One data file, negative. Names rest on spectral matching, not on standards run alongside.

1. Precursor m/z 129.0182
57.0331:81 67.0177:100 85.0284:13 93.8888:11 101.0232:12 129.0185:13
Ion formula C5H5O4-; adduct and structure open. RT = 5.8 min Energy setting: 30.
Annotated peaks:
  m/z 57.0331 C3H5O- (loss of C2O3)
  m/z 67.0177 C4H3O- (loss of CH2O3)
  m/z 85.0284 C4H5O2- (loss of CO2)
  m/z 101.0232 C4H5O3- (loss of CO)
  m/z 129.0185 C5H5O4- precursor

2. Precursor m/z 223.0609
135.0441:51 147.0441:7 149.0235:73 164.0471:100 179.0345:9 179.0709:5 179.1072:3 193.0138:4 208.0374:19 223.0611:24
C11H12O5, [M-H]-: Sinapic acid or an isomer (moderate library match). C(=Cc1cc(OC)c(O)c(OC)c1)C(=O)O. Class: Phenylpropanoids and polyketides > Cinnamic acids and derivatives. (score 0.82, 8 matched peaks). RT = 5.9 min Energy setting: 30.
Annotated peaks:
  m/z 135.0441 C8H7O2- (loss of C3H4O3)
  m/z 149.0235 C8H5O3- (loss of C3H6O2)
  m/z 179.0709 C10H11O3- (loss of CO2)
  m/z 193.0138 C9H5O5- (loss of C2H6)
  m/z 223.0611 C11H11O5- precursor

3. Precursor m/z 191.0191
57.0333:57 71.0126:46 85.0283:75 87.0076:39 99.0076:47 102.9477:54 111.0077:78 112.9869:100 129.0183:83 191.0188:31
Ion formula C6H7O7-; adduct and structure open. RT = 5.9 min Energy setting: 30.
Annotated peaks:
  m/z 57.0333 C3H5O-
  m/z 71.0126 C3H3O2-
  m/z 85.0283 C4H5O2-
  m/z 87.0076 C3H3O3-
  m/z 99.0076 C4H3O3- (loss of C2H4O4)
  m/z 111.0077 C5H3O3- (loss of CH4O4)
  m/z 112.9869 C4HO4- (loss of C2H6O3)
  m/z 129.0183 C5H5O4- (loss of CH2O3)
  m/z 191.0188 C6H7O7- precursor

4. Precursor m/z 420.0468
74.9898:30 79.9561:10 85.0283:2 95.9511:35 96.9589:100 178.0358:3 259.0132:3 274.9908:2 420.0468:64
Level 2: 4-Methylthiobutyl glucosinolate | C12H23NO9S3 | [M-H]- | S(=O)(=O)(O)ON=C(CCCCSC)SC1OC(CO)C(O)C(O)C1O. Compound class: Organic oxygen compounds > Organooxygen compounds. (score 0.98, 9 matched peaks). RT = 5.9 min Energy setting: 30.
Annotated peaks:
  m/z 74.9898 C2H3OS-
  m/z 85.0283 C4H5O2-
  m/z 96.9589 HO4S- hydrogen sulfate
  m/z 420.0468 C12H22NO9S3- precursor

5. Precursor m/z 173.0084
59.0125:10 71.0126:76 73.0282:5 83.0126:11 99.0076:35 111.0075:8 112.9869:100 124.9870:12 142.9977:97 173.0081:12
Neutral formula C6H6O6 ([M-H]-); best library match Dehydroascorbic acid, SMILES C1(=O)C(=O)OC(C(O)CO)C1=O. Compound class: Organoheterocyclic compounds / Lactones. RT = 5.9 min Energy setting: 30.
Annotated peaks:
  m/z 59.0125 C2H3O2- acetate or sugar cross-ring ion
  m/z 71.0126 C3H3O2-
  m/z 73.0282 C3H5O2- (loss of C3O4)
  m/z 83.0126 C4H3O2- (loss of C2H2O4)
  m/z 99.0076 C4H3O3- (loss of C2H2O3)
  m/z 111.0075 C5H3O3- (loss of CH2O3)
  m/z 112.9869 C4HO4- (loss of C2H4O2)
  m/z 142.9977 C5H3O5- (loss of CH2O)
  m/z 173.0081 C6H5O6- precursor

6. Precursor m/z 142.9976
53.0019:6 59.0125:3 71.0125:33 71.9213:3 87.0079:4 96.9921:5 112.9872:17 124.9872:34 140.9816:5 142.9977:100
Ion formula C5H3O5-; adduct and structure open. RT = 5.9 min Energy setting: 30.
Annotated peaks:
  m/z 53.0019 C3HO- (loss of C2H2O4)
  m/z 59.0125 C2H3O2- (loss of C3O3)
  m/z 71.0125 C3H3O2- (loss of C2O3)
  m/z 87.0079 C3H3O3- (loss of C2O2)
  m/z 96.9921 C4HO3- (loss of CH2O2)
  m/z 112.9872 C4HO4- (loss of CH2O)
  m/z 142.9977 C5H3O5- precursor

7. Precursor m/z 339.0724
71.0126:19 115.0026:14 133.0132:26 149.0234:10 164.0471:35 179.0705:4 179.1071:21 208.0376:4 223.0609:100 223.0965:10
Tentative: Sinapoyl malate (C15H16O9, [M-H]-), COc1cc(C=CC(=O)OC(CC(=O)O)C(=O)O)cc(OC)c1O, or a close isomer. Belongs to Phenylpropanoids and polyketides / Cinnamic acids and derivatives. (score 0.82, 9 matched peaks). RT = 5.9 min Energy setting: 30.
Annotated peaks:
  m/z 71.0126 C3H3O2-
  m/z 115.0026 C4H3O4-
  m/z 133.0132 C4H5O5-
  m/z 149.0234 C8H5O3-
  m/z 179.0705 C10H11O3-
  m/z 223.0609 C11H11O5-

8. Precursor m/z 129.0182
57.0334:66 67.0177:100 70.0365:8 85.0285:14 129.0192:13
Ion formula C5H5O4-; adduct and structure open. RT = 5.9 min Energy setting: 30.
Annotated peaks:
  m/z 57.0334 C3H5O- (loss of C2O3)
  m/z 67.0177 C4H3O- (loss of CH2O3)
  m/z 85.0285 C4H5O2- (loss of CO2)
  m/z 129.0192 C5H5O4- precursor

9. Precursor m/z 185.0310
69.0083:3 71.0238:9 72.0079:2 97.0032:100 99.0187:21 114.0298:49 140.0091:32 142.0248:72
Best ion formula, uncertain: C5H5N4O4-. RT = 5.9 min Energy setting: 30.
Annotated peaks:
  m/z 71.0238 C2H3N2O-
  m/z 97.0032 C3HN2O2- (loss of C2H4N2O2)
  m/z 99.0187 C3H3N2O2- (loss of C2H2N2O2)
  m/z 114.0298 C3H4N3O2- (loss of C2HNO2)
  m/z 140.0091 C4H2N3O3- (loss of CH3NO)
  m/z 142.0248 C4H4N3O3- (loss of HNCO)

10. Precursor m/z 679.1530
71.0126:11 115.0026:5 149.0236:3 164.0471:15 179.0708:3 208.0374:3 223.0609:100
Ion formula C30H31O18-; adduct and structure open. Likely class: Cinnamic acids and derivatives. RT = 5.9 min Energy setting: 30.
Ranked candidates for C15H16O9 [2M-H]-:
  Sinapoyl malate, COc1cc(C=CC(=O)OC(CC(=O)O)C(=O)O)cc(OC)c1O, p=0.30
  sinapic acid (S)-malate ester, COc1cc(C=CC(=O)O)cc(OC)c1OC(=O)C(O)CC(=O)O, p=0.07
  none of these, p=0.63
Annotated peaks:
  m/z 71.0126 C3H3O2-
  m/z 115.0026 C4H3O4-
  m/z 223.0609 C11H11O5-

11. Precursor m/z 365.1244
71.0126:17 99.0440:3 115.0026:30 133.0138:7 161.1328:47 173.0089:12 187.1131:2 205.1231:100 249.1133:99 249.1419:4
Ion formula C18H21O8-; adduct and structure open. RT = 5.9 min Energy setting: 30.
Annotated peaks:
  m/z 71.0126 C3H3O2-
  m/z 115.0026 C4H3O4-
  m/z 133.0138 C4H5O5-
  m/z 161.1328 C12H17-
  m/z 173.0089 C6H5O6-
  m/z 205.1231 C13H17O2-
  m/z 249.1133 C14H17O4-

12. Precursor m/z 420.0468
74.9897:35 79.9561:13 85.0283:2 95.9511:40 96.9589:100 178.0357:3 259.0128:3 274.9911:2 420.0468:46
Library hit: 4-Methylthiobutyl glucosinolate; C12H23NO9S3; [M-H]-; CSCCCCC(=NOS(=O)(=O)O)SC1OC(CO)C(O)C(O)C1O. Class: Organic oxygen compounds > Organooxygen compounds. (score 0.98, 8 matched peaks). RT = 5.9 min Energy setting: 30.
Annotated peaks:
  m/z 74.9897 C2H3OS-
  m/z 85.0283 C4H5O2-
  m/z 96.9589 HO4S- hydrogen sulfate
  m/z 420.0468 C12H22NO9S3- precursor

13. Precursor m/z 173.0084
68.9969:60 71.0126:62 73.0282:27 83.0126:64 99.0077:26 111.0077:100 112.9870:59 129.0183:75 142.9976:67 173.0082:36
Ion formula C6H5O6-; adduct and structure open. RT = 5.9 min Energy setting: 30.
Annotated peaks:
  m/z 68.9969 C3HO2-
  m/z 71.0126 C3H3O2-
  m/z 73.0282 C3H5O2- (loss of C3O4)
  m/z 83.0126 C4H3O2- (loss of C2H2O4)
  m/z 99.0077 C4H3O3- (loss of C2H2O3)
  m/z 111.0077 C5H3O3- (loss of CH2O3)
  m/z 112.9870 C4HO4- (loss of C2H4O2)
  m/z 129.0183 C5H5O4- (loss of CO2)
  m/z 142.9976 C5H3O5- (loss of CH2O)
  m/z 173.0082 C6H5O6- precursor

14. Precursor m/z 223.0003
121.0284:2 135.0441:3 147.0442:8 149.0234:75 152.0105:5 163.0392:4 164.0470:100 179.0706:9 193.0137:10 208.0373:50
Unassigned. RT = 6.0 min Energy setting: 30.

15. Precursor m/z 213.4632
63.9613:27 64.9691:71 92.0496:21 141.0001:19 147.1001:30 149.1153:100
Unknown. RT = 6.0 min Energy setting: 30.

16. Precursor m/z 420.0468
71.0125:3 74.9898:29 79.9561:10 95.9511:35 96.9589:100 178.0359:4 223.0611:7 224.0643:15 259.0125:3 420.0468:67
C12H23NO9S3, seen as [M-H]-. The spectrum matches 4-Methylthiobutyl glucosinolate, CSCCCCC(=NOS(=O)(=O)O)SC1OC(CO)C(O)C(O)C1O (MSI level 2). Compound class: Organic oxygen compounds > Organooxygen compounds. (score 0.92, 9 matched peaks). RT = 6.0 min Energy setting: 30.
Annotated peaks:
  m/z 74.9898 C2H3OS-
  m/z 96.9589 HO4S- hydrogen sulfate
  m/z 178.0359 C6H12NOS2-
  m/z 420.0468 C12H22NO9S3- precursor

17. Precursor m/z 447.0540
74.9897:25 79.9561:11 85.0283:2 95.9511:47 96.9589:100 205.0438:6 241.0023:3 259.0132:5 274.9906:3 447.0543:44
Level 2: Indolylmethyl glucosinolate | C16H20N2O9S2 | [M-H]- | O=S(=O)(O)ON=C(Cc1c[nH]c2ccccc12)SC1OC(CO)C(O)C(O)C1O. Compound class: Organic oxygen compounds / Organooxygen compounds. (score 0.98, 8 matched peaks). RT = 6.0 min Energy setting: 30.
Annotated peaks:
  m/z 74.9897 C2H3OS-
  m/z 85.0283 C4H5O2-
  m/z 96.9589 HO4S- hydrogen sulfate
  m/z 447.0543 C16H19N2O9S2- precursor

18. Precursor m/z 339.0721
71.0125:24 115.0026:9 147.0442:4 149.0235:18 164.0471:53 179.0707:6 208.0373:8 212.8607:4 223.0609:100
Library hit: Sinapoyl malate; C15H16O9; [M-H]-; COc1cc(C=CC(=O)OC(CC(=O)O)C(=O)O)cc(OC)c1O. Class: Phenylpropanoids and polyketides / Cinnamic acids and derivatives. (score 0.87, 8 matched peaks). RT = 6.0 min Energy setting: 30.
Annotated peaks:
  m/z 71.0125 C3H3O2-
  m/z 115.0026 C4H3O4-
  m/z 147.0442 C9H7O2-
  m/z 149.0235 C8H5O3-
  m/z 179.0707 C10H11O3-
  m/z 223.0609 C11H11O5-

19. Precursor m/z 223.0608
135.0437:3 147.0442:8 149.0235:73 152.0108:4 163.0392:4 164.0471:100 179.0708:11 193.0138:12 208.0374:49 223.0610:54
[M-H]-, C11H12O5, COc1cc(C=CC(=O)O)cc(OC)c1O, Sinapic acid [level 2]. Compound class: Phenylpropanoids and polyketides / Cinnamic acids and derivatives. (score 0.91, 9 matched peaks) May be an in-source fragment of scan 18. RT = 6.0 min Energy setting: 30.
Annotated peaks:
  m/z 135.0437 C8H7O2- (loss of C3H4O3)
  m/z 149.0235 C8H5O3- (loss of C3H6O2)
  m/z 163.0392 C9H7O3- coumarate
  m/z 179.0708 C10H11O3- (loss of CO2)
  m/z 193.0138 C9H5O5- (loss of C2H6)
  m/z 223.0610 C11H11O5- precursor

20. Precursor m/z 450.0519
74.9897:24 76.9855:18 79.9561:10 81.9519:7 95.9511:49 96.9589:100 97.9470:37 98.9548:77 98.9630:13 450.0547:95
No confident match or formula. RT = 6.0 min Energy setting: 30.

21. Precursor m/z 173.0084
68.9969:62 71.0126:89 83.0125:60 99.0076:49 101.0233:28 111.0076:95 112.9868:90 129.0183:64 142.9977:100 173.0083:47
[M-H]- of C6H6O6. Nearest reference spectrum Dehydroascorbic acid, O=C1OC(C(O)CO)C(=O)C1=O; the fit is partial, so an isomer is as likely. Compound class: Lactones. RT = 6.0 min Energy setting: 30.
Annotated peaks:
  m/z 68.9969 C3HO2-
  m/z 71.0126 C3H3O2-
  m/z 83.0125 C4H3O2- (loss of C2H2O4)
  m/z 99.0076 C4H3O3- (loss of C2H2O3)
  m/z 111.0076 C5H3O3- (loss of CH2O3)
  m/z 112.9868 C4HO4- (loss of C2H4O2)
  m/z 129.0183 C5H5O4- (loss of CO2)
  m/z 142.9977 C5H3O5- (loss of CH2O)
  m/z 173.0083 C6H5O6- precursor

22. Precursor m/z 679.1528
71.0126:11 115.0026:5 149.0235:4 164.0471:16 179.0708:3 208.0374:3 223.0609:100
Ion formula C30H31O18-; adduct and structure open. Likely class: Cinnamic acids and derivatives. RT = 6.0 min Energy setting: 30.
Ranked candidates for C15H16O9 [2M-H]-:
  Sinapoyl malate, COc1cc(C=CC(=O)OC(CC(=O)O)C(=O)O)cc(OC)c1O, p=0.30
  sinapic acid (S)-malate ester, COc1cc(C=CC(=O)O)cc(OC)c1OC(=O)C(O)CC(=O)O, p=0.07
  none of these, p=0.63
Annotated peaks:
  m/z 71.0126 C3H3O2-
  m/z 115.0026 C4H3O4-
  m/z 223.0609 C11H11O5-

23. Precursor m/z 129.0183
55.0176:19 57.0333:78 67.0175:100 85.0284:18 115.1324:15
Ion formula C5H5O4-; adduct and structure open. RT = 6.0 min Energy setting: 30.
Annotated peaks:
  m/z 55.0176 C3H3O- (loss of C2H2O3)
  m/z 57.0333 C3H5O- (loss of C2O3)
  m/z 67.0175 C4H3O- (loss of CH2O3)
  m/z 85.0284 C4H5O2- (loss of CO2)

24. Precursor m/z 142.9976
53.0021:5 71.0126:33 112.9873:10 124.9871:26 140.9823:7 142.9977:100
Ion formula C5H3O5-; adduct and structure open. RT = 6.1 min Energy setting: 30.
Annotated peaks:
  m/z 53.0021 C3HO- (loss of C2H2O4)
  m/z 71.0126 C3H3O2- (loss of C2O3)
  m/z 112.9873 C4HO4- (loss of CH2O)
  m/z 142.9977 C5H3O5- precursor

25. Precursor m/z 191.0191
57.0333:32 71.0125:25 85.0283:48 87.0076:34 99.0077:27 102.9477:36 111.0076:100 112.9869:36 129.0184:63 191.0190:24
Ion formula C6H7O7-; adduct and structure open. RT = 6.1 min Energy setting: 30.
Annotated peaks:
  m/z 57.0333 C3H5O-
  m/z 71.0125 C3H3O2-
  m/z 85.0283 C4H5O2-
  m/z 87.0076 C3H3O3-
  m/z 99.0077 C4H3O3- (loss of C2H4O4)
  m/z 111.0076 C5H3O3- (loss of CH4O4)
  m/z 112.9869 C4HO4- (loss of C2H6O3)
  m/z 129.0184 C5H5O4- (loss of CH2O3)
  m/z 191.0190 C6H7O7- precursor

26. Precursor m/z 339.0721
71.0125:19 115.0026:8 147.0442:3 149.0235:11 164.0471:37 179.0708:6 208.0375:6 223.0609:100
C15H16O9, seen as [M-H]-. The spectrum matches Sinapoyl malate, C(=O)(C=Cc1cc(OC)c(O)c(OC)c1)OC(CC(=O)O)C(=O)O (MSI level 2). Class: Phenylpropanoids and polyketides / Cinnamic acids and derivatives. RT = 6.1 min Energy setting: 30.
Annotated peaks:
  m/z 71.0125 C3H3O2-
  m/z 115.0026 C4H3O4-
  m/z 147.0442 C9H7O2-
  m/z 149.0235 C8H5O3-
  m/z 179.0708 C10H11O3-
  m/z 223.0609 C11H11O5-

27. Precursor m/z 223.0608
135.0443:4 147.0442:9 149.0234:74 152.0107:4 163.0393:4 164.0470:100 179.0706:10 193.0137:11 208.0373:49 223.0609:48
Neutral formula C11H12O5 ([M-H]-); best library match Sinapic acid, SMILES COc1cc(C=CC(=O)O)cc(OC)c1O. Class: Phenylpropanoids and polyketides / Cinnamic acids and derivatives. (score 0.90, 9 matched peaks) Possibly an in-source product of scan 22. RT = 6.1 min Energy setting: 30.
Annotated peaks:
  m/z 135.0443 C8H7O2- (loss of C3H4O3)
  m/z 149.0234 C8H5O3- (loss of C3H6O2)
  m/z 163.0393 C9H7O3- coumarate
  m/z 179.0706 C10H11O3- (loss of CO2)
  m/z 193.0137 C9H5O5- (loss of C2H6)
  m/z 223.0609 C11H11O5- precursor

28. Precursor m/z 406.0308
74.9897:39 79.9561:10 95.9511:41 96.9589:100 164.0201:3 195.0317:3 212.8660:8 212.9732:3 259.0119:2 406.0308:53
Putatively 3-Methylthio-n-propyl glucosinolate (C11H21NO9S3, [M-H]-): CSCCCC(=NOS(=O)(=O)O)SC1OC(CO)C(O)C(O)C1O Stereochemistry is not determined. Class: Organic oxygen compounds > Organooxygen compounds. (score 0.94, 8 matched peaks). RT = 6.1 min Energy setting: 30.
Annotated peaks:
  m/z 74.9897 C2H3OS-
  m/z 96.9589 HO4S- hydrogen sulfate
  m/z 406.0308 C11H20NO9S3- precursor

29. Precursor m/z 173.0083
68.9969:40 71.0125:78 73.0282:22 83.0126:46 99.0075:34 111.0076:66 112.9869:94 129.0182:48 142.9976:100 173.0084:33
Level 3: C6H6O6 | [M-H]- | Dehydroascorbic acid or isomer | O=C1OC(C(O)CO)C(=O)C1=O. Class: Lactones. RT = 6.1 min Energy setting: 30.
Annotated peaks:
  m/z 68.9969 C3HO2-
  m/z 71.0125 C3H3O2-
  m/z 73.0282 C3H5O2- (loss of C3O4)
  m/z 83.0126 C4H3O2- (loss of C2H2O4)
  m/z 99.0075 C4H3O3- (loss of C2H2O3)
  m/z 111.0076 C5H3O3- (loss of CH2O3)
  m/z 112.9869 C4HO4- (loss of C2H4O2)
  m/z 129.0182 C5H5O4- (loss of CO2)
  m/z 142.9976 C5H3O5- (loss of CH2O)
  m/z 173.0084 C6H5O6- precursor

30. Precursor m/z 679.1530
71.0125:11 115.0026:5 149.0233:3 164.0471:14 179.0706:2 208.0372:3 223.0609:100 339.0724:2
Ion formula C30H31O18-; adduct and structure open. Likely class: Cinnamic acids and derivatives. RT = 6.1 min Energy setting: 30.
Ranked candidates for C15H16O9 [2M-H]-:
  Sinapoyl malate, COc1cc(C=CC(=O)OC(CC(=O)O)C(=O)O)cc(OC)c1O, p=0.30
  sinapic acid (S)-malate ester, COc1cc(C=CC(=O)O)cc(OC)c1OC(=O)C(O)CC(=O)O, p=0.07
  none of these, p=0.63
Annotated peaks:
  m/z 71.0125 C3H3O2-
  m/z 115.0026 C4H3O4-
  m/z 223.0609 C11H11O5-

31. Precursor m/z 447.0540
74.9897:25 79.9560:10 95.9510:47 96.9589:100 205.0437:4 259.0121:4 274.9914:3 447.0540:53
C16H20N2O9S2, seen as [M-H]-. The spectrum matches Indolylmethyl glucosinolate, O=S(=O)(O)ON=C(Cc1c[nH]c2ccccc12)SC1OC(CO)C(O)C(O)C1O (MSI level 2). Compound class: Organic oxygen compounds > Organooxygen compounds. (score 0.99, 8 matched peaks). RT = 6.1 min Energy setting: 30.
Annotated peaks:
  m/z 74.9897 C2H3OS-
  m/z 96.9589 HO4S- hydrogen sulfate
  m/z 259.0121 C6H11O9S-
  m/z 447.0540 C16H19N2O9S2- precursor

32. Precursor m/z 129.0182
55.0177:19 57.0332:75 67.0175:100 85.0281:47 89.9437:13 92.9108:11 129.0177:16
Ion formula C5H5O4-; adduct and structure open. RT = 6.1 min Energy setting: 30.
Annotated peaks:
  m/z 55.0177 C3H3O- (loss of C2H2O3)
  m/z 57.0332 C3H5O- (loss of C2O3)
  m/z 67.0175 C4H3O- (loss of CH2O3)
  m/z 85.0281 C4H5O2- (loss of CO2)
  m/z 129.0177 C5H5O4- precursor

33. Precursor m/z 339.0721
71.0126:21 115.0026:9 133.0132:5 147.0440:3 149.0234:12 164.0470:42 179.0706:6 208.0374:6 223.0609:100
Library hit: Sinapoyl malate; C15H16O9; [M-H]-; COc1cc(C=CC(=O)OC(CC(=O)O)C(=O)O)cc(OC)c1O. (Phenylpropanoids and polyketides / Cinnamic acids and derivatives). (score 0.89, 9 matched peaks). RT = 6.1 min Energy setting: 30.
Annotated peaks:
  m/z 71.0126 C3H3O2-
  m/z 115.0026 C4H3O4-
  m/z 133.0132 C4H5O5-
  m/z 147.0440 C9H7O2-
  m/z 149.0234 C8H5O3-
  m/z 179.0706 C10H11O3-
  m/z 223.0609 C11H11O5-

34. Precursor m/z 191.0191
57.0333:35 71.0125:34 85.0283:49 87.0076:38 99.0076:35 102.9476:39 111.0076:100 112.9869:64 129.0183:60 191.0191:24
Ion formula C6H7O7-; adduct and structure open. RT = 6.1 min Energy setting: 30.
Annotated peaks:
  m/z 57.0333 C3H5O-
  m/z 71.0125 C3H3O2-
  m/z 85.0283 C4H5O2-
  m/z 87.0076 C3H3O3-
  m/z 99.0076 C4H3O3- (loss of C2H4O4)
  m/z 111.0076 C5H3O3- (loss of CH4O4)
  m/z 112.9869 C4HO4- (loss of C2H6O3)
  m/z 129.0183 C5H5O4- (loss of CH2O3)
  m/z 191.0191 C6H7O7- precursor

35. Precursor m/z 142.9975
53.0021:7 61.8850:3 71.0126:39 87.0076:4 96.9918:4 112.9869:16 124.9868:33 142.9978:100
Ion formula C5H3O5-; adduct and structure open. RT = 6.1 min Energy setting: 30.
Annotated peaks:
  m/z 53.0021 C3HO- (loss of C2H2O4)
  m/z 71.0126 C3H3O2- (loss of C2O3)
  m/z 87.0076 C3H3O3- (loss of C2O2)
  m/z 96.9918 C4HO3- (loss of CH2O2)
  m/z 112.9869 C4HO4- (loss of CH2O)
  m/z 142.9978 C5H3O5- precursor

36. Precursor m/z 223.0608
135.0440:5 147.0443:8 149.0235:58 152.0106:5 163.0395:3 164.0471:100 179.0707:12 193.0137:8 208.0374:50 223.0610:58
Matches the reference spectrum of Sinapic acid. Formula C11H12O5, ion [M-H]-, structure COc1cc(C=CC(=O)O)cc(OC)c1O. Class: Phenylpropanoids and polyketides / Cinnamic acids and derivatives. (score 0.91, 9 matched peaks) May be an in-source fragment of scan 30. RT = 6.1 min Energy setting: 30.
Annotated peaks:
  m/z 135.0440 C8H7O2- (loss of C3H4O3)
  m/z 149.0235 C8H5O3- (loss of C3H6O2)
  m/z 163.0395 C9H7O3- coumarate
  m/z 179.0707 C10H11O3- (loss of CO2)
  m/z 193.0137 C9H5O5- (loss of C2H6)
  m/z 223.0610 C11H11O5- precursor

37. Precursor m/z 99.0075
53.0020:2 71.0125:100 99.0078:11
Ion formula C4H3O3-; adduct and structure open. RT = 6.1 min Energy setting: 30.
Annotated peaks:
  m/z 71.0125 C3H3O2- (loss of CO)
  m/z 99.0078 C4H3O3- precursor

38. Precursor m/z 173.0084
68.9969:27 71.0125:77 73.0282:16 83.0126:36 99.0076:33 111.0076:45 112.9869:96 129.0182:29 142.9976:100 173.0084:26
Dehydroascorbic acid, C6H6O6, [M-H]-, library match (level 2). SMILES O=C1OC(C(O)CO)C(=O)C1=O A positional isomer or stereoisomer could give the same spectrum. Belongs to Organoheterocyclic compounds > Lactones. RT = 6.1 min Energy setting: 30.
Annotated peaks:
  m/z 68.9969 C3HO2-
  m/z 71.0125 C3H3O2-
  m/z 73.0282 C3H5O2- (loss of C3O4)
  m/z 83.0126 C4H3O2- (loss of C2H2O4)
  m/z 99.0076 C4H3O3- (loss of C2H2O3)
  m/z 111.0076 C5H3O3- (loss of CH2O3)
  m/z 112.9869 C4HO4- (loss of C2H4O2)
  m/z 129.0182 C5H5O4- (loss of CO2)
  m/z 142.9976 C5H3O5- (loss of CH2O)
  m/z 173.0084 C6H5O6- precursor

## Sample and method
Organism or sample type: Arabidopsis thaliana
MS platform: Thermo Q Exactive HF hybrid Orbitrap
Run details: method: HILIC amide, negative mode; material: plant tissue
Title: Arabidopsis Nit1 knockout metabolomics
Repository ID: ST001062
